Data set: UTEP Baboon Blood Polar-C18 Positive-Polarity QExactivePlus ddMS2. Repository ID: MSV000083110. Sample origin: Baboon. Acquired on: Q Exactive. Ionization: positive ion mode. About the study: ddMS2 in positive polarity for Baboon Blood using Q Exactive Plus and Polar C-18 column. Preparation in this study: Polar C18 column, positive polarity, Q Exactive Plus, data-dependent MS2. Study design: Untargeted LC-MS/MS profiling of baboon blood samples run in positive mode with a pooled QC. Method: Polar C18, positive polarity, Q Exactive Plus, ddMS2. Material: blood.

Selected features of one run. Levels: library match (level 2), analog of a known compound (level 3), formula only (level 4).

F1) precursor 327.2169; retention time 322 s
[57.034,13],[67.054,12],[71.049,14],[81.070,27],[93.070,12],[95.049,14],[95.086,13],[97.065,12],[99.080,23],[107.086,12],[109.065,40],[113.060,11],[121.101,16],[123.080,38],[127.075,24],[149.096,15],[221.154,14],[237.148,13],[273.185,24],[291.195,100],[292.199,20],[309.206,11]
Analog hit: FA 18:2;O3 | [M+H-H2O]+ | delta +15.9949 | +O. Ion formula C18H31O5+. The scaffold is a hypothesis.
Peaks:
  67.054: C5H7+
  71.049: C4H7O+
  81.070: C6H9+
  93.070: C7H9+
  95.049: C6H7O+
  95.086: C7H11+
  97.065: C6H9O+
  99.080: C6H11O+
  107.086: C8H11+
  109.065: C7H9O+
  113.060: C6H9O2+
  121.101: C9H13+
  123.080: C8H11O+
  127.075: C7H11O2+
  149.096: C10H13O+
  273.185: C18H25O2+ (loss of 3 H2O)
  291.195: C18H27O3+ (loss of 2 H2O)
  309.206: C18H29O4+ (loss of H2O)

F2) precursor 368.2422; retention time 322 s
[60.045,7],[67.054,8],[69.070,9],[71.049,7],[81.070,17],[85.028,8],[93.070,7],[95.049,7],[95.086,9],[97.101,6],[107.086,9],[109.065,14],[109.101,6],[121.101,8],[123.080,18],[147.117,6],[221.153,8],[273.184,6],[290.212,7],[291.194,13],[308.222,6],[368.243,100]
Ion formula C20H34NO5+; adduct and structure open.
Peaks:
  60.045: C2H6NO+
  67.054: C5H7+
  69.070: C5H9+
  71.049: C4H7O+
  81.070: C6H9+
  85.028: C4H5O2+
  93.070: C7H9+
  95.049: C6H7O+
  95.086: C7H11+
  97.101: C7H13+
  107.086: C8H11+
  109.065: C7H9O+
  109.101: C8H13+
  121.101: C9H13+
  123.080: C8H11O+
  147.117: C11H15+
  221.153: C14H21O2+
  273.184: C18H25O2+ (loss of C2H9NO3)
  290.212: C18H28NO2+ (loss of C2H6O3)
  291.194: C18H27O3+ (loss of C2H7NO2)
  308.222: C18H30NO3+ (loss of C2H4O2)
  368.243: precursor

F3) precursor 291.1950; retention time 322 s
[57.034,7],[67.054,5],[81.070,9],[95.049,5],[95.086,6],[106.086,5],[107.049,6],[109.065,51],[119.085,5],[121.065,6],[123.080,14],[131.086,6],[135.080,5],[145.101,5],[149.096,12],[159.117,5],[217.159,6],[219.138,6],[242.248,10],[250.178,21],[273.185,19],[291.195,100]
Ion formula C18H27O3+; adduct and structure open. Co-elutes with F1, which gives this ion as a fragment: possibly formed in the source.
Peaks:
  57.034: C3H5O+
  67.054: C5H7+
  81.070: C6H9+
  95.049: C6H7O+
  95.086: C7H11+
  107.049: C7H7O+
  109.065: C7H9O+
  119.085: C9H11+
  121.065: C8H9O+
  123.080: C8H11O+
  131.086: C10H11+
  135.080: C9H11O+
  145.101: C11H13+
  149.096: C10H13O+
  159.117: C12H15+
  217.159: C15H21O+ (loss of C3H6O2)
  219.138: C14H19O2+ (loss of C4H8O)
  273.185: C18H25O2+ (loss of H2O)
  291.195: precursor

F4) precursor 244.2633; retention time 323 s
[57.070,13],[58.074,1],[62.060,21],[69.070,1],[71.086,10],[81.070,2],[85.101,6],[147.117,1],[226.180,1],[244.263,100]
Ion formula C15H34NO+; adduct and structure open.
Peaks:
  57.070: C4H9+
  62.060: C2H8NO+
  71.086: C5H11+
  81.070: C6H9+
  85.101: C6H13+
  244.263: precursor

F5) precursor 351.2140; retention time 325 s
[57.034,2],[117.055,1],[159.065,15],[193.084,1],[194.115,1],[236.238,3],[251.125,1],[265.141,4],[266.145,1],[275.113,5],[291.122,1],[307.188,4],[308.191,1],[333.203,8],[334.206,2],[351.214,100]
C18H32NaO5+; most likely C18H32O5 as [M+Na]+. No structure assigned.
Peaks:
  57.034: C3H5O+
  117.055: C5H9O3+
  159.065: C7H11O4+
  193.084: C9H14NaO3+
  251.125: C12H20NaO4+
  265.141: C13H22NaO4+ (loss of C5H10O)
  307.188: C16H28NaO4+ (loss of C2H4O)
  333.203: C18H30NaO4+ (loss of H2O)
  351.214: precursor

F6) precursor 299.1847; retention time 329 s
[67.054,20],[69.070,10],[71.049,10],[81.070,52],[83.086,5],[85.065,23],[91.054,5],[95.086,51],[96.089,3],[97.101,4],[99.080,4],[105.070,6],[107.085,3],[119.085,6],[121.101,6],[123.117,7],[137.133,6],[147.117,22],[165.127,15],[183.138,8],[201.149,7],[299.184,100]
Ion formula C16H27O5+; adduct and structure open.
Peaks:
  67.054: C5H7+
  69.070: C5H9+
  71.049: C4H7O+
  81.070: C6H9+
  83.086: C6H11+
  85.065: C5H9O+
  91.054: C7H7+
  95.086: C7H11+
  97.101: C7H13+
  99.080: C6H11O+
  105.070: C8H9+
  107.085: C8H11+
  119.085: C9H11+
  121.101: C9H13+
  123.117: C9H15+
  137.133: C10H17+
  147.117: C11H15+
  165.127: C11H17O+
  183.138: C11H19O2+
  201.149: C11H21O3+ (loss of C5H6O2)
  299.184: precursor

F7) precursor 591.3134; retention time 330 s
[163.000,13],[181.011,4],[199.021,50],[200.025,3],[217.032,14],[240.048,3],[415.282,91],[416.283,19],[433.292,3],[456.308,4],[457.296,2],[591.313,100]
C30H48NaO10+; most likely C30H48O10 as [M+Na]+. No structure assigned. Likely class: Steroids and steroid derivatives.
Peaks:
  163.000: C6H4NaO4+
  181.011: C6H6NaO5+
  199.021: C6H8NaO6+
  217.032: C6H10NaO7+
  415.282: C24H40NaO4+
  591.313: precursor
Ranked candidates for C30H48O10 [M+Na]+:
  chenodeoxycholoyl-24-O-(beta-glucuronate), CC(CCC(=O)OC1OC(C(=O)O)C(O)C(O)C1O)C1CCC2C3C(O)CC4CC(O)CCC4(C)C3CCC12C: 18%
  hyodeoxycholate 6-O-(beta-glucuronate), CC(CCC(=O)O)C1CCC2C3CC(OC4OC(C(=O)O)C(O)C(O)C4O)C4CC(O)CCC4(C)C3CCC12C: 10%
  CC(CCC(=O)O)C1CCC2C3C(O)CC4CC(OC5OC(C(=O)O)C(O)C(O)C5O)CCC4(C)C3CCC12C: 7%
  deoxycholoyl-24-O-(beta-glucuronate), CC(CCC(=O)OC1OC(C(=O)O)C(O)C(O)C1O)C1CCC2C3CCC4CC(O)CCC4(C)C3CC(O)C12C: 7%
  other: 58%

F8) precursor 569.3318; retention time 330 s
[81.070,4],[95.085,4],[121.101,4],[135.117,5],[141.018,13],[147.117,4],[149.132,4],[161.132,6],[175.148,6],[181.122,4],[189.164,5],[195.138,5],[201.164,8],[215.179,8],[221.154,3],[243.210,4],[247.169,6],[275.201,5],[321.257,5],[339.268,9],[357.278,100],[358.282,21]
[M+H]+ of 23-carboxy-7-hydroxy-24-norcholan-3-yl b-D-glucopyranosiduronic acid (C30H48O10); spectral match. CC(CCC(=O)O)C1CCC2C3C(O)CC4CC(OC5OC(C(=O)O)C(O)C(O)C5O)CCC4(C)C3CCC12C Alternative with the same formula: CC(CCC(=O)O)C1CCC2C3CCC4CC(OC5OC(C(=O)O)C(O)C(O)C5O)CCC4(C)C3CC(O)C12C. Compound class: Lipids and lipid-like molecules / Steroids and steroid derivatives.
Peaks:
  121.101: C9H13+
  135.117: C10H15+
  141.018: C6H5O4+
  147.117: C11H15+
  149.132: C11H17+
  161.132: C12H17+
  175.148: C13H19+
  181.122: C11H17O2+
  189.164: C14H21+
  195.138: C12H19O2+
  201.164: C15H21+
  215.179: C16H23+
  221.154: C14H21O2+
  243.210: C18H27+
  247.169: C16H23O2+
  275.201: C18H27O2+
  339.268: C24H35O+
  357.278: C24H37O2+

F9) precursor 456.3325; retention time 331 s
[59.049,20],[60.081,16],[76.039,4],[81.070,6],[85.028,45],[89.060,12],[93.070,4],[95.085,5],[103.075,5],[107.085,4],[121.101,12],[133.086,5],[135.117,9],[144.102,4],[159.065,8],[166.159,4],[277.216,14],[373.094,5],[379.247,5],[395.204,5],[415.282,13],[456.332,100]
CAR 18:2;O2, C25H45NO6, [M+H]+; acylcarnitine by its class-specific fragments. Only the carbons, unsaturation and extra oxygens of the chain are known.
Peaks:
  59.049: C3H7O+
  60.081: C3H10N+
  76.039: C2H6NO2+
  81.070: C6H9+
  85.028: C4H5O2+
  93.070: C7H9+
  95.085: C7H11+
  103.075: C5H11O2+
  107.085: C8H11+
  121.101: C9H13+
  135.117: C10H15+
  144.102: C7H14NO2+
  159.065: C7H11O4+
  166.159: C11H20N+
  277.216: C18H29O2+
  379.247: C22H35O5+ (loss of C3H11NO)
  456.332: precursor

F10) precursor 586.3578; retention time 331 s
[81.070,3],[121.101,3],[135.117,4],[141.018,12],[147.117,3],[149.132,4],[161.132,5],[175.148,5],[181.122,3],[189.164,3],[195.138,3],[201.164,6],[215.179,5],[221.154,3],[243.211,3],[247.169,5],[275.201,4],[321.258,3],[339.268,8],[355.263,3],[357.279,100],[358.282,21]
C30H52NO10+; most likely C30H48O10 as [M+NH4]+. No structure assigned. Likely class: Steroids and steroid derivatives.
Peaks:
  135.117: C10H15+
  141.018: C6H5O4+
  161.132: C12H17+
  175.148: C13H19+
  201.164: C15H21+
  215.179: C16H23+
  247.169: C16H23O2+
  275.201: C18H27O2+
  357.279: C24H37O2+
Ranked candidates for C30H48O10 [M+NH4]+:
  CC(CCC(=O)O)C1CCC2C3C(O)CC4CC(OC5OC(C(=O)O)C(O)C(O)C5O)CCC4(C)C3CCC12C: 14%
  chenodeoxycholoyl-24-O-(beta-glucuronate), CC(CCC(=O)OC1OC(C(=O)O)C(O)C(O)C1O)C1CCC2C3C(O)CC4CC(O)CCC4(C)C3CCC12C: 11%
  hyodeoxycholate 6-O-(beta-glucuronate), CC(CCC(=O)O)C1CCC2C3CC(OC4OC(C(=O)O)C(O)C(O)C4O)C4CC(O)CCC4(C)C3CCC12C: 6%
  deoxycholic acid 3-glucuronide, CC(CCC(=O)O)C1CCC2C3CCC4CC(OC5OC(C(=O)O)C(O)C(O)C5O)CCC4(C)C3CC(O)C12C: 5%
  other: 64%

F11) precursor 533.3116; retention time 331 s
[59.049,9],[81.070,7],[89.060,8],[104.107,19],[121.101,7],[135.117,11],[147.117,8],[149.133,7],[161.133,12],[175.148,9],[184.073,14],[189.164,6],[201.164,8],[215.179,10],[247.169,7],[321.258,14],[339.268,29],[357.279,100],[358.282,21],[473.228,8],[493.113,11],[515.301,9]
Ion formula C30H45O8+; adduct and structure open. Likely class: Steroids and steroid derivatives.
Peaks:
  59.049: C3H7O+
  81.070: C6H9+
  121.101: C9H13+
  135.117: C10H15+
  147.117: C11H15+
  149.133: C11H17+
  161.133: C12H17+
  175.148: C13H19+
  184.073: C9H12O4+•
  189.164: C14H21+
  201.164: C15H21+
  215.179: C16H23+
  247.169: C16H23O2+
  321.258: C24H33+
  339.268: C24H35O+
  357.279: C24H37O2+
  515.301: C30H43O7+ (loss of H2O)

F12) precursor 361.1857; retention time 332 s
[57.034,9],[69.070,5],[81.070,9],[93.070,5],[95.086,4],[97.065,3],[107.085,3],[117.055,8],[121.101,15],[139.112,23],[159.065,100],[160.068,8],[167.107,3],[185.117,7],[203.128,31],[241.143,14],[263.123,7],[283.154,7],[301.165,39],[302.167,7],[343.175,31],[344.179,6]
Ion formula C17H29O8+; adduct and structure open.
Peaks:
  57.034: C3H5O+
  69.070: C5H9+
  81.070: C6H9+
  93.070: C7H9+
  117.055: C5H9O3+
  121.101: C9H13+
  139.112: C9H15O+
  159.065: C7H11O4+
  185.117: C10H17O3+
  203.128: C10H19O4+
  241.143: C13H21O4+
  283.154: C15H23O5+ (loss of C2H6O3)
  301.165: C15H25O6+ (loss of C2H4O2)
  343.175: C17H27O7+ (loss of H2O)

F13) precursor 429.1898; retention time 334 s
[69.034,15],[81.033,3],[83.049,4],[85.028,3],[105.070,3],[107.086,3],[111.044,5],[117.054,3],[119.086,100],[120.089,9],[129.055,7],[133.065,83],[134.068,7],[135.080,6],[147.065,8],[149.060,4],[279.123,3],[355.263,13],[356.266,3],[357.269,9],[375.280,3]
Ion formula C24H29O7+; adduct and structure open.
Peaks:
  69.034: C4H5O+
  111.044: C6H7O2+
  119.086: C9H11+
  129.055: C6H9O3+
  133.065: C9H9O+
  135.080: C9H11O+
  147.065: C6H11O4+

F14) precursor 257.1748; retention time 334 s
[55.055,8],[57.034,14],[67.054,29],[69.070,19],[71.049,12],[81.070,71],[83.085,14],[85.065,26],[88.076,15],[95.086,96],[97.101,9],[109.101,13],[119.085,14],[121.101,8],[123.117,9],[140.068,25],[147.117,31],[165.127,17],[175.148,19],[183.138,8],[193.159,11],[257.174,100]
Ion formula C14H25O4+; adduct and structure open.
Peaks:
  55.055: C4H7+
  57.034: C3H5O+
  67.054: C5H7+
  69.070: C5H9+
  71.049: C4H7O+
  81.070: C6H9+
  83.085: C6H11+
  85.065: C5H9O+
  95.086: C7H11+
  97.101: C7H13+
  109.101: C8H13+
  119.085: C9H11+
  121.101: C9H13+
  123.117: C9H15+
  147.117: C11H15+
  165.127: C11H17O+ (loss of C3H8O3)
  175.148: C13H19+ (loss of CH6O4)
  183.138: C11H19O2+ (loss of C3H6O2)
  193.159: C13H21O+ (loss of CH2O2 + H2O)
  257.174: precursor

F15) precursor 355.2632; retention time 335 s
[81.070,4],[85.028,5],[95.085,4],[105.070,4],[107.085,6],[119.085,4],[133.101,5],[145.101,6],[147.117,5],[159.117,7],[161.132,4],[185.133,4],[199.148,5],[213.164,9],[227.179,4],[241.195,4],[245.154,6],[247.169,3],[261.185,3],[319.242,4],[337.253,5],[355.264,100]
Ion formula C24H35O2+; adduct and structure open.
Peaks:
  81.070: C6H9+
  85.028: C4H5O2+
  95.085: C7H11+
  105.070: C8H9+
  107.085: C8H11+
  119.085: C9H11+
  133.101: C10H13+
  145.101: C11H13+
  147.117: C11H15+
  159.117: C12H15+
  161.132: C12H17+
  185.133: C14H17+
  199.148: C15H19+
  213.164: C16H21+
  227.179: C17H23+
  241.195: C18H25+
  245.154: C16H21O2+
  247.169: C16H23O2+
  261.185: C17H25O2+ (loss of C7H10)
  319.242: C24H31+ (loss of 2 H2O)
  337.253: C24H33O+ (loss of H2O)
  355.264: precursor

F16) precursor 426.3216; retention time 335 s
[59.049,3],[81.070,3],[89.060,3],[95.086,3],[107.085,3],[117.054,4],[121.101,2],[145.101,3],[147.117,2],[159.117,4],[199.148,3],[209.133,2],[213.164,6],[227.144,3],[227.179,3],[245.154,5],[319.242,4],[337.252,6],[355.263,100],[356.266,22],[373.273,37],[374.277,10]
Level 2: cholic acid | C24H40O5 | [M+NH4]+ | CC(CCC(=O)O)C1CCC2C3C(O)CC4CC(O)CCC4(C)C3CC(O)C12C.
Peaks:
  81.070: C6H9+
  95.086: C7H11+
  107.085: C8H11+
  121.101: C9H13+
  145.101: C11H13+
  147.117: C11H15+
  159.117: C12H15+
  199.148: C15H19+
  209.133: C16H17+
  213.164: C16H21+
  227.144: C16H19O+
  227.179: C17H23+
  337.252: C24H33O+ (loss of H11NO4)
  355.263: C24H35O2+ (loss of H9NO3)
  373.273: C24H37O3+ (loss of 2 H2O + NH3)

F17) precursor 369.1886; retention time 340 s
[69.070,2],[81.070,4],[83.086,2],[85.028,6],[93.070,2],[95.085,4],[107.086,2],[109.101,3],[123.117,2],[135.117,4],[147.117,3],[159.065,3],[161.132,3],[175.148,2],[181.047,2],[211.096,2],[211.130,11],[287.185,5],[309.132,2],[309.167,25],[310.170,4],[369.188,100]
C17H30NaO7+; most likely C17H30O7 as [M+Na]+. No structure assigned.
Peaks:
  69.070: C5H9+
  81.070: C6H9+
  83.086: C6H11+
  85.028: C4H5O2+
  93.070: C7H9+
  95.085: C7H11+
  107.086: C8H11+
  109.101: C8H13+
  123.117: C9H15+
  135.117: C10H15+
  147.117: C11H15+
  159.065: C7H11O4+
  161.132: C12H17+
  175.148: C13H19+
  181.047: C7H10NaO4+
  211.096: C11H15O4+
  211.130: C10H20NaO3+
  287.185: C15H27O5+ (loss of C2H3NaO2)
  309.132: C14H22NaO6+ (loss of C3H8O)
  309.167: C15H26NaO5+ (loss of C2H4O2)
  369.188: precursor

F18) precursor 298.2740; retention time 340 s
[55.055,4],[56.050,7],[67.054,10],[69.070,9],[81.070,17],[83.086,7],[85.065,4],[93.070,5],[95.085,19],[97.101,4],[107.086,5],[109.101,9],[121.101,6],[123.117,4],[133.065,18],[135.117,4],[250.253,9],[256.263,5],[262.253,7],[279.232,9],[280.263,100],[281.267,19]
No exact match. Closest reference: SPB 17:1;O2 ([M+H]+ 286.2741), shifted by +12.0000 (+C). Ion C18H36NO2+, neutral C18H35NO2. The link is tentative.
Peaks:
  55.055: C4H7+
  56.050: C3H6N+
  67.054: C5H7+
  69.070: C5H9+
  81.070: C6H9+
  83.086: C6H11+
  93.070: C7H9+
  95.085: C7H11+
  97.101: C7H13+
  107.086: C8H11+
  109.101: C8H13+
  121.101: C9H13+
  123.117: C9H15+
  135.117: C10H15+
  250.253: C17H32N+ (loss of CH4O2)
  262.253: C18H32N+ (loss of 2 H2O)
  280.263: C18H34NO+ (loss of H2O)

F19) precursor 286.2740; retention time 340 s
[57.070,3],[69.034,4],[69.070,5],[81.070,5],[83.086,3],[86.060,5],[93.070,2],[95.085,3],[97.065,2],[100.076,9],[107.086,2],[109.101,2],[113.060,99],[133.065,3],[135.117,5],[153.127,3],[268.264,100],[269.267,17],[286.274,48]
C17H36NO2+; most likely C17H35NO2 as [M+H]+. No structure assigned.
Peaks:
  69.034: C4H5O+
  69.070: C5H9+
  81.070: C6H9+
  86.060: C4H8NO+
  100.076: C5H10NO+
  113.060: C6H9O2+
  135.117: C10H15+
  268.264: C17H34NO+ (loss of H2O)
  286.274: precursor

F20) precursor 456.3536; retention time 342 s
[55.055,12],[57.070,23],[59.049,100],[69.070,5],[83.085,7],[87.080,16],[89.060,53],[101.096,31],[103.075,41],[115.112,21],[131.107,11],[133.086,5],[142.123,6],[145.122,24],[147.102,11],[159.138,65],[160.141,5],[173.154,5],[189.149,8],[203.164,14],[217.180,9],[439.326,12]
C22H50NO8+; most likely C22H46O8 as [M+NH4]+. No structure assigned. Likely class: Organooxygen compounds.
Peaks:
  55.055: C4H7+
  57.070: C4H9+
  59.049: C3H7O+
  69.070: C5H9+
  83.085: C6H11+
  87.080: C5H11O+
  89.060: C4H9O2+
  101.096: C6H13O+
  103.075: C5H11O2+
  115.112: C7H15O+
  131.107: C7H15O2+
  133.086: C6H13O3+
  145.122: C8H17O2+
  147.102: C7H15O3+
  159.138: C9H19O2+
  173.154: C10H21O2+
  189.149: C10H21O3+
  203.164: C11H23O3+
  217.180: C12H25O3+
  439.326: C22H47O8+ (loss of NH3)
